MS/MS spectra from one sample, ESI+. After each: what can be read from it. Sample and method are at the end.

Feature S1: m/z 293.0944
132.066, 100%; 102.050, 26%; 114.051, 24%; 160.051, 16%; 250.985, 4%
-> [M+H]+ of C10H16N2O8: EDTA, O=C(O)CN(CCN(CC(=O)O)CC(=O)O)CC(=O)O, or an isomer much like it. Likely class: Carboxylic acids and derivatives. RT 0.4 min.
Possible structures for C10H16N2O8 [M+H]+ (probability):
- EDTA, O=C(O)CN(CCN(CC(=O)O)CC(=O)O)CC(=O)O, p=0.37
- O=CC(O)N(CCN(CC(=O)O)CC(=O)O)CC(=O)O, p=0.11
- CC(=O)ON(CCN(CC(=O)O)CC(=O)O)CC(=O)O, p=0.04
- O=COCN(CCN(CC(=O)O)CC(=O)O)CC(=O)O, p=0.03
- not listed, p=0.45
Fragment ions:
- 132.066 = C5H10NO3+

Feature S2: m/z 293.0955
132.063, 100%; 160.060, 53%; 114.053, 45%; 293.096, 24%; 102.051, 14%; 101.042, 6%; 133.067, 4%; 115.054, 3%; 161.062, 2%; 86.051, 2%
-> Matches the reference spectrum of EDTA. Formula C10H16N2O8, ion [M+H]+, structure O=C(O)CN(CCN(CC(=O)O)CC(=O)O)CC(=O)O. (Carboxylic acids and derivatives). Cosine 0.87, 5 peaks. RT 1.7 min.
Fragment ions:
- 293.096 = C10H17N2O8+ (precursor)
- 160.060 = C6H10NO4+ (piece *CCN(CC(=O)O)CC(=O)O)

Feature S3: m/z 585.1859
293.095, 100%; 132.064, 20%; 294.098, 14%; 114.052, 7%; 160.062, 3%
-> Composition C20H33N4O16+; not identified further. Likely class: Carboxylic acids and derivatives. RT 1.7 min.
Fragment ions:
- 293.095 = C10H17N2O8+

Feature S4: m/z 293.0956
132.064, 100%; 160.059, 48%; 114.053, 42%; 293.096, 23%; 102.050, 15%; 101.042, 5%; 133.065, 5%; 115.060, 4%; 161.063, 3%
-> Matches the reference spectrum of EDTA. Formula C10H16N2O8, ion [M+H]+, structure O=C(O)CN(CCN(CC(=O)O)CC(=O)O)CC(=O)O. Belongs to Organic acids and derivatives > Carboxylic acids and derivatives. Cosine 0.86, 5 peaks. RT 1.7 min.
Fragment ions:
- 293.096 = C10H17N2O8+ (precursor)
- 160.059 = C6H10NO4+ (piece *CCN(CC(=O)O)CC(=O)O)
- 132.064 = C5H10NO3+
- 114.053 = C5H8NO2+

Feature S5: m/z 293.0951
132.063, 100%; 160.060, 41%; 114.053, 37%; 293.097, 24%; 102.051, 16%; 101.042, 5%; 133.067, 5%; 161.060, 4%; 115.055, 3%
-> Level 2: EDTA | C10H16N2O8 | [M+H]+ | C(CN(CC(=O)O)CC(=O)O)N(CC(=O)O)CC(=O)O. Compound class: Carboxylic acids and derivatives. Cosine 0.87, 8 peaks. RT 2.0 min.
Fragment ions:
- 293.097 = C10H17N2O8+ (precursor)
- 160.060 = C6H10NO4+ (piece *CCN(CC(=O)O)CC(=O)O)

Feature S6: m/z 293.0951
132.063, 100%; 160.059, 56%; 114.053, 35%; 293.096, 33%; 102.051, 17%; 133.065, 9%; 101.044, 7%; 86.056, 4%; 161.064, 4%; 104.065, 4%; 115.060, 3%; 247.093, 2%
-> EDTA, C10H16N2O8, [M+H]+, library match (level 2). SMILES O=C(O)CN(CCN(CC(=O)O)CC(=O)O)CC(=O)O. Compound class: Organic acids and derivatives > Carboxylic acids and derivatives. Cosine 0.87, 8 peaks. RT 2.2 min.
Fragment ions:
- 293.096 = C10H17N2O8+ (precursor)
- 160.059 = C6H10NO4+ (piece *CCN(CC(=O)O)CC(=O)O)

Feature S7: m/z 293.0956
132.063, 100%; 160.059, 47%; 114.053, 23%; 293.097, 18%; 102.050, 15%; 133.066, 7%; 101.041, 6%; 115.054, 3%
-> [M+H]+, C10H16N2O8, O=C(O)CN(CCN(CC(=O)O)CC(=O)O)CC(=O)O, EDTA [level 2]. Compound class: Carboxylic acids and derivatives. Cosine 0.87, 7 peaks. RT 2.2 min.
Fragment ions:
- 293.097 = C10H17N2O8+ (precursor)
- 160.059 = C6H10NO4+ (piece *CCN(CC(=O)O)CC(=O)O)

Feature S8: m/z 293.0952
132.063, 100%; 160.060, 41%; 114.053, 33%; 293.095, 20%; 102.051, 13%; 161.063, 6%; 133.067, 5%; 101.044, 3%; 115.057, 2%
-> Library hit: EDTA; C10H16N2O8; [M+H]+; O=C(O)CN(CCN(CC(=O)O)CC(=O)O)CC(=O)O. Compound class: Organic acids and derivatives > Carboxylic acids and derivatives. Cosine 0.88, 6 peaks. RT 2.3 min.
Fragment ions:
- 293.095 = C10H17N2O8+ (precursor)
- 160.060 = C6H10NO4+ (piece *CCN(CC(=O)O)CC(=O)O)
- 114.053 = C5H8NO2+

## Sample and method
Source: Homo sapiens
MS platform: micrOTOF-Q II
Dataset: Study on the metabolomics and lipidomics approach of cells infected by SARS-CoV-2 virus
